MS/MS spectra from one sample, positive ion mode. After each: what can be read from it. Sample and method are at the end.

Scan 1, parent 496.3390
104.1063	12 = C5H14NO+
124.0391	9 = C6H6NO2+
132.9700	5
161.0961	7 = C11H13O+
184.0721	100 = C5H15NO4P+
185.0759	13
206.9476	6
258.1143	8
478.3301	9 = C24H49NO6P+ loss of H2O
496.3401	24 = C24H51NO7P+ (precursor)
-> [M+H]+ of LPC 16:0, C24H50NO7P (rule-based lipid annotation). Branching and the place of the chain on the backbone are not determined. Retention time: 379 s.

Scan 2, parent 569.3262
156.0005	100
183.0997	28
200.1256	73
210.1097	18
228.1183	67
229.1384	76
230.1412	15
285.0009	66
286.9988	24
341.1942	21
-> No confident match or formula. Retention time: 165 s.

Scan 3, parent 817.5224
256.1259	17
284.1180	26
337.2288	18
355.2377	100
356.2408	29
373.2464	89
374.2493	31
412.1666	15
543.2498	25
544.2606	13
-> Not annotated. Retention time: 191 s.

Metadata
Organism: Homo sapiens
Instrument: maXis
Preparation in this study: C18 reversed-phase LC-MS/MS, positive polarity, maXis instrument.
Method: C18 LC-MS/MS, positive mode, maXis
Material: stool
Clinical group: inflammatory bowel disease
Data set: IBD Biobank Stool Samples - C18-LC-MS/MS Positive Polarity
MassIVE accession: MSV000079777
